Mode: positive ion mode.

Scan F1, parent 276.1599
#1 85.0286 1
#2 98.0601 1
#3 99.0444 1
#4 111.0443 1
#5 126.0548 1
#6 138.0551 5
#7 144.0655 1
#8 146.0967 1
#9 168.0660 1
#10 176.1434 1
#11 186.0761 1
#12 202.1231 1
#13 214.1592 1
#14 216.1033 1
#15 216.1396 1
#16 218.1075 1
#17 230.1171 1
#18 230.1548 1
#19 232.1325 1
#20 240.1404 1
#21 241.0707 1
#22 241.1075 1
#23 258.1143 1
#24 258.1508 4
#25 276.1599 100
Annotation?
The ion is C16H22NO3+. Retention 0.7 min.
Candidates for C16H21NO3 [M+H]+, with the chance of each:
O=C1CC2=C(CCCN3CCC4=CCC(O)CC423)CO1, p=11%
Annotine, CC12CC34C5CCCN3CC=CC4(O)C1CC5OC2=O, p=7%
Annotinine, CC1CC23C4CCCN2CC2OC2C13C1CC4OC1=O, p=5%
none of these, p=77%

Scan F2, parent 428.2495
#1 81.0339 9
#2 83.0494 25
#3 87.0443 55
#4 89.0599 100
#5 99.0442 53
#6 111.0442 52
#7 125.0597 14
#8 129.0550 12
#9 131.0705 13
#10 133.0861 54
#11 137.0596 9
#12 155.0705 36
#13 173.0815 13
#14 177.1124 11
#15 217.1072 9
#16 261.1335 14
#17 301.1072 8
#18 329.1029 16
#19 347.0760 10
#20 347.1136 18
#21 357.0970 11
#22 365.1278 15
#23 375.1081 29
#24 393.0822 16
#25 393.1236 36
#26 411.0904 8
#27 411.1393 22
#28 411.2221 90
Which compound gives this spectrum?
Likely formula C18H34O10 ([M+NH4]+, ion C18H38NO10+). Retention 0.7 min.

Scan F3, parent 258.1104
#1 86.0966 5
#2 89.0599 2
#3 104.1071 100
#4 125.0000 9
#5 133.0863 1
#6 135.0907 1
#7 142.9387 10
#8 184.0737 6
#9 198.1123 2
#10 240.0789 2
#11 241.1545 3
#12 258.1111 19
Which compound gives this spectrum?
The ion is C8H21NO6P+. Retention 0.8 min.

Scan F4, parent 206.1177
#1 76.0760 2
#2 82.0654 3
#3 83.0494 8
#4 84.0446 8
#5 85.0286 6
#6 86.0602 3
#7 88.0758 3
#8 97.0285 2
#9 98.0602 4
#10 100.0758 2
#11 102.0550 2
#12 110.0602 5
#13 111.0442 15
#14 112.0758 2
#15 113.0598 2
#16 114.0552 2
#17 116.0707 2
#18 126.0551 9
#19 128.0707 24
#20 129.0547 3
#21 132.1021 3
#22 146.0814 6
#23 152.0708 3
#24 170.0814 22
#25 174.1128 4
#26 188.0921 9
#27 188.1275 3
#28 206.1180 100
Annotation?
The ion is C12H16NO2+. Retention 0.8 min.

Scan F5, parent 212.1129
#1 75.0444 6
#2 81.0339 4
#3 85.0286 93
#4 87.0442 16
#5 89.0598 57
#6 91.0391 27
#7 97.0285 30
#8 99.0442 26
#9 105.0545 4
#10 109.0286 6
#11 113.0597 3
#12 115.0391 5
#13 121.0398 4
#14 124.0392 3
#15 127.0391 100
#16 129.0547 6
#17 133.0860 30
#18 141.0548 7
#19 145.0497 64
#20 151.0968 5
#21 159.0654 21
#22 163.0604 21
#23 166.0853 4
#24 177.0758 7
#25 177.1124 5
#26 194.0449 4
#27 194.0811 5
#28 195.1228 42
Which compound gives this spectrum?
Likely formula C7H14O6 ([M+NH4]+, ion C7H18NO6+). Retention 0.8 min.

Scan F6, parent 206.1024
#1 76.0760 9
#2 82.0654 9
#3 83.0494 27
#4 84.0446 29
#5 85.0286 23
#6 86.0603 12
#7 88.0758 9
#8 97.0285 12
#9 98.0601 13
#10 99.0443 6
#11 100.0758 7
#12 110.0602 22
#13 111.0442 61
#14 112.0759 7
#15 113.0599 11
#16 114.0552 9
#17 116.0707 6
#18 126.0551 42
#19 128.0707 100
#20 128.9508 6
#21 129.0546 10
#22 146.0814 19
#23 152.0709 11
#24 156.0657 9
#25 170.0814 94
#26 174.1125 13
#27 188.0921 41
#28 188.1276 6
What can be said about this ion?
Likely formula C8H15NO5 ([M+H]+, ion C8H16NO5+). Retention 0.8 min.

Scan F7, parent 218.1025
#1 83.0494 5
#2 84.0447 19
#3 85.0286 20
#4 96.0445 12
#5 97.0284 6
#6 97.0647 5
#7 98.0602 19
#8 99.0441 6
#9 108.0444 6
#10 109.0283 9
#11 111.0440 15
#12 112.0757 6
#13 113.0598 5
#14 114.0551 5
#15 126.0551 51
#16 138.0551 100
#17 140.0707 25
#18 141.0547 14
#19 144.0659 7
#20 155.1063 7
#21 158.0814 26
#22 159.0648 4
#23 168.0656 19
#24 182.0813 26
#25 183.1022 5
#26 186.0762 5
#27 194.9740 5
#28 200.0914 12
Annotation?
The ion is C9H16NO5+. Retention 0.8 min.

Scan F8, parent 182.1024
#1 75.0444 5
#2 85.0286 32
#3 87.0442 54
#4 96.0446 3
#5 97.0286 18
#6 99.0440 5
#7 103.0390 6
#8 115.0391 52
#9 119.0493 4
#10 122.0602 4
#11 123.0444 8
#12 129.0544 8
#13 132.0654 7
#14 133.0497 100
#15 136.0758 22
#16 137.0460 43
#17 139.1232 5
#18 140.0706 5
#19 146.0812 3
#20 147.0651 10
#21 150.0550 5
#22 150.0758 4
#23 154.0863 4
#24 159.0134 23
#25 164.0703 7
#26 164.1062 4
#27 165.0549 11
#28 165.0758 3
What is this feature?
Likely formula C6H12O5 ([M+NH4]+, ion C6H16NO5+). Retention 0.9 min.

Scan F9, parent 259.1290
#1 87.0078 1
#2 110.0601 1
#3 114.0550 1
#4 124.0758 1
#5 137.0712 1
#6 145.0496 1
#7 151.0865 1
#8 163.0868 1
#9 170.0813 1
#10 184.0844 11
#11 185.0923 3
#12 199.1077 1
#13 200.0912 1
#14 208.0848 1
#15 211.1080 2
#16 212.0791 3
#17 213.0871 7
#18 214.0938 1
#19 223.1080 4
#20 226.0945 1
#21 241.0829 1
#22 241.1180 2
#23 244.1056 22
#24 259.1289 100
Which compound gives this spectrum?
Likely formula C11H18N2O5 ([M+H]+, ion C11H19N2O5+). Retention 0.9 min.
Candidates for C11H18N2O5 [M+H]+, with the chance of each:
aplysiapalythine C, CN=C1CC(O)(CO)CC(NCC(=O)O)=C1OC, p=29%
COC1=C(NC=C(O)CO)CC(O)(CO)CC1=N (in silico), p=6%
none of these, p=65%

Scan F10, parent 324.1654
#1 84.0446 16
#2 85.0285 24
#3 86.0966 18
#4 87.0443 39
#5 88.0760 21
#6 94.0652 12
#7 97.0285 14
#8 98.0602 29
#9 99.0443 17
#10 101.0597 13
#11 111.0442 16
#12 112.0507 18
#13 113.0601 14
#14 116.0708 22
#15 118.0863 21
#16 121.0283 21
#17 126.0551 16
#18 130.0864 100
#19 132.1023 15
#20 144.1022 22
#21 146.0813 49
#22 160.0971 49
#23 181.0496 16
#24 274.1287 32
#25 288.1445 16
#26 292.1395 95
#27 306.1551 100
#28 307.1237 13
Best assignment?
The ion is C13H26NO8+. Retention 0.9 min.

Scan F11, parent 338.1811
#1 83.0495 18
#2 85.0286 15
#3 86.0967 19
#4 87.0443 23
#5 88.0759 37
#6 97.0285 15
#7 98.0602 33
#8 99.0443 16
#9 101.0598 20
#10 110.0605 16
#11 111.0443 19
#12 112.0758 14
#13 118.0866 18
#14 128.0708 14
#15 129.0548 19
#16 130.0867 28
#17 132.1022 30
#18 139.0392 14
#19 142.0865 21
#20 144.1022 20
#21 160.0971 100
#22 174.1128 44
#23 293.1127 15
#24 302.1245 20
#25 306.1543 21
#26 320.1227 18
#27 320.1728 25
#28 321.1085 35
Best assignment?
The ion is C14H28NO8+. Retention 0.9 min.

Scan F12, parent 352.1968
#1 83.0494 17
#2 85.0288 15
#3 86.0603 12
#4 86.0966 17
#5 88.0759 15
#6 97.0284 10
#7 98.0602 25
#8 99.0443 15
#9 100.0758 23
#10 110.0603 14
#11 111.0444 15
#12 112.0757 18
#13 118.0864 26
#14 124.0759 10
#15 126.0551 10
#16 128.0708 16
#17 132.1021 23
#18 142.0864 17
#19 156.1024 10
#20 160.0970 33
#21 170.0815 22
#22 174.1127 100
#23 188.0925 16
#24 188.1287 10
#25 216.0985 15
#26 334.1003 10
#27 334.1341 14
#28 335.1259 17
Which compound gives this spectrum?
Likely formula C15H29NO8 ([M+H]+, ion C15H30NO8+). Likely class: Organooxygen compounds. Retention 1.0 min.

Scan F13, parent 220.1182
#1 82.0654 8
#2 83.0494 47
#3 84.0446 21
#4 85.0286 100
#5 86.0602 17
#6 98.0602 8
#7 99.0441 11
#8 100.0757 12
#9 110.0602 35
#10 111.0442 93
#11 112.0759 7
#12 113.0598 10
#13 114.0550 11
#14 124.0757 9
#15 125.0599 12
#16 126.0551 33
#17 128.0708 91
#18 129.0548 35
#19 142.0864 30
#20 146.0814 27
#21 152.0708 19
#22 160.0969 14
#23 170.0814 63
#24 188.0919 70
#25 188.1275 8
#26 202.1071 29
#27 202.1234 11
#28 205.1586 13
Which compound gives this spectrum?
Likely formula C9H17NO5 ([M+H]+, ion C9H18NO5+). Likely class: Organooxygen compounds. Retention 1.0 min.

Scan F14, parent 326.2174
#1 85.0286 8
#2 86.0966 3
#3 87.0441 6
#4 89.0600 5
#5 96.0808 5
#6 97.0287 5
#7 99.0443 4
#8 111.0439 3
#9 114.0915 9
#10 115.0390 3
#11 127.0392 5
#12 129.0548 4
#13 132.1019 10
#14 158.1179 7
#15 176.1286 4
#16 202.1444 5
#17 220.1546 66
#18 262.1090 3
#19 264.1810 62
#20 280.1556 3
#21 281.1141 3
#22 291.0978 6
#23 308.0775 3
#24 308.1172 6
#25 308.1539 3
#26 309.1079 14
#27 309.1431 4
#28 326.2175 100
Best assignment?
The ion is C14H32NO7+. Another ion of the same compound would help confirm this. Retention 1.0 min.

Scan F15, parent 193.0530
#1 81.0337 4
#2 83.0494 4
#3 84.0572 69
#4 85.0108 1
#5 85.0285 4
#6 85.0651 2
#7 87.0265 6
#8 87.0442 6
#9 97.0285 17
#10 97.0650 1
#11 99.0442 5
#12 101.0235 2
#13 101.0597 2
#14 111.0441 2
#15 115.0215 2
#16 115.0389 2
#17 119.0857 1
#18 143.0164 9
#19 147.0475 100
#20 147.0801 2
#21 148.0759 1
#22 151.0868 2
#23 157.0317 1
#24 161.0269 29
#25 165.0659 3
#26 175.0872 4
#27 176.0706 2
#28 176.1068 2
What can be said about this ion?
The ion is C7H13O4S+. Retention 1.1 min.

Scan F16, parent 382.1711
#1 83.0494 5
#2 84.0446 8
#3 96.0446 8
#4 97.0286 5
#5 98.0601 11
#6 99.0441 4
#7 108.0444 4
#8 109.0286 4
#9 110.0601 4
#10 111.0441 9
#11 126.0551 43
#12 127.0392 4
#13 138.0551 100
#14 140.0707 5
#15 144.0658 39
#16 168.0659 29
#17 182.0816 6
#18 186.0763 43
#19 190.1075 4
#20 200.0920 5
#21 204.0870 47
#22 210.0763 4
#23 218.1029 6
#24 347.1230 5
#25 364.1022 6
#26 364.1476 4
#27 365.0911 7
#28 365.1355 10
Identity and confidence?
Likely formula C15H27NO10 ([M+H]+, ion C15H28NO10+). Likely class: Organooxygen compounds. Retention 1.1 min.

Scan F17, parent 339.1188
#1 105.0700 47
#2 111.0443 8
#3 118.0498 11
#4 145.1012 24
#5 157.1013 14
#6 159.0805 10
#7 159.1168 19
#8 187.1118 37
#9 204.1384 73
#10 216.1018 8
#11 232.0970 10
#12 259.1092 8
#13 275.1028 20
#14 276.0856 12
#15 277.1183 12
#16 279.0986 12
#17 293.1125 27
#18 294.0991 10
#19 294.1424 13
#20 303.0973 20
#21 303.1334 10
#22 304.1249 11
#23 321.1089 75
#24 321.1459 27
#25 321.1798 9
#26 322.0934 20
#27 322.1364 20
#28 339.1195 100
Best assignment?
Likely formula C15H18N2O7 ([M+H]+, ion C15H19N2O7+). Retention 1.2 min.

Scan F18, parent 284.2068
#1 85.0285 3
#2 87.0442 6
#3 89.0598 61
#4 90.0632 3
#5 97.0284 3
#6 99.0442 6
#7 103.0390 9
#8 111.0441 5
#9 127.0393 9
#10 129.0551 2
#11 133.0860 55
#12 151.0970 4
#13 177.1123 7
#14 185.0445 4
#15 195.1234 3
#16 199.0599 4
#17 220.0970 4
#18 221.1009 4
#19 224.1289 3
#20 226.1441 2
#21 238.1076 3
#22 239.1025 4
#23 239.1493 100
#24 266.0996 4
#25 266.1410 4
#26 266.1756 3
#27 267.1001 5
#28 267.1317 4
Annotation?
Likely formula C12H26O6 ([M+NH4]+, ion C12H30NO6+). Likely class: Organooxygen compounds. Retention 1.2 min.
Candidates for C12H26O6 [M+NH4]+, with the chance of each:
3,6,9,12,15-Pentaoxaheptadecan-1-ol, CCOCCOCCOCCOCCOCCO, p=41%
none of these, p=59%

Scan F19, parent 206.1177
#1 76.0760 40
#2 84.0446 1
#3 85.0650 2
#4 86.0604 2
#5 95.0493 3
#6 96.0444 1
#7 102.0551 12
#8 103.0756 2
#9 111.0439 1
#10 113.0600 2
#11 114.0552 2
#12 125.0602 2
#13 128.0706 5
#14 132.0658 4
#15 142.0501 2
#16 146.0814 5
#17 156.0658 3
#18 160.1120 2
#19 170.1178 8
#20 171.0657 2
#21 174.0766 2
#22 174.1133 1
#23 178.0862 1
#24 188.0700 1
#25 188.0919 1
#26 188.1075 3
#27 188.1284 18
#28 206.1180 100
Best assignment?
The ion is C12H16NO2+. Retention 1.3 min.

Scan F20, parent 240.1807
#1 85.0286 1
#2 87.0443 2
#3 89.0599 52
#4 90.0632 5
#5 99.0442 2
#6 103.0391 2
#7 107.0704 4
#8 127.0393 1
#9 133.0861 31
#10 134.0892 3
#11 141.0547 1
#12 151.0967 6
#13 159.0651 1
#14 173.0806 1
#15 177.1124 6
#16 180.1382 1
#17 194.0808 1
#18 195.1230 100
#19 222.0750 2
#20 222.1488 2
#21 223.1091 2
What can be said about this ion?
Likely formula C10H22O5 ([M+NH4]+, ion C10H26NO5+). Likely class: Organooxygen compounds. Retention 1.4 min.
Candidates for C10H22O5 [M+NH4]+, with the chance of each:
3,6,9,12-Tetraoxatetradecan-1-ol, CCOCCOCCOCCOCCO, p=43%
none of these, p=57%

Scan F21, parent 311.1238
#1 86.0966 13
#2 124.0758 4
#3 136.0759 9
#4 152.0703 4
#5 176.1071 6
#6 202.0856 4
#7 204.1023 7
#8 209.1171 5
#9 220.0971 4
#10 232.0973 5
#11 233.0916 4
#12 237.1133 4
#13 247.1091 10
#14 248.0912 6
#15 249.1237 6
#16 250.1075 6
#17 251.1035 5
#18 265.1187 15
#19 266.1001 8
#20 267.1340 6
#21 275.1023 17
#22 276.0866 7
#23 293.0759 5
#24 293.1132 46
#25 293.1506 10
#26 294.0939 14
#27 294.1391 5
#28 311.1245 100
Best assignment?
Likely formula C14H18N2O6 ([M+H]+, ion C14H19N2O6+). Retention 1.4 min.

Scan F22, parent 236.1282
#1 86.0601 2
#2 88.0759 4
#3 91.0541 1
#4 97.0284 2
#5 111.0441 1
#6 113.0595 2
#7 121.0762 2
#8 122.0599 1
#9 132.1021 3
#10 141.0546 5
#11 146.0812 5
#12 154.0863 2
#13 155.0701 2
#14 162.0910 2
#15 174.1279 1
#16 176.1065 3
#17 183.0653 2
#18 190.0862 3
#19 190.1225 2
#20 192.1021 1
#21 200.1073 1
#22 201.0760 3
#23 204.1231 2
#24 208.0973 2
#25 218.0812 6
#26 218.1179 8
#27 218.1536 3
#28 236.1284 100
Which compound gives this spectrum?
The ion is C13H18NO3+. Retention 1.4 min.

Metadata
Source given for the study: Ocean Environmental Samples
Acquired on: Q Exactive
Study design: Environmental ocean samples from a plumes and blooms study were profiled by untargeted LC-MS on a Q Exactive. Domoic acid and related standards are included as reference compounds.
Sample: method: Q Exactive LC-MS
Title: 220420 PlumesBlooms EnvMetabOrbi
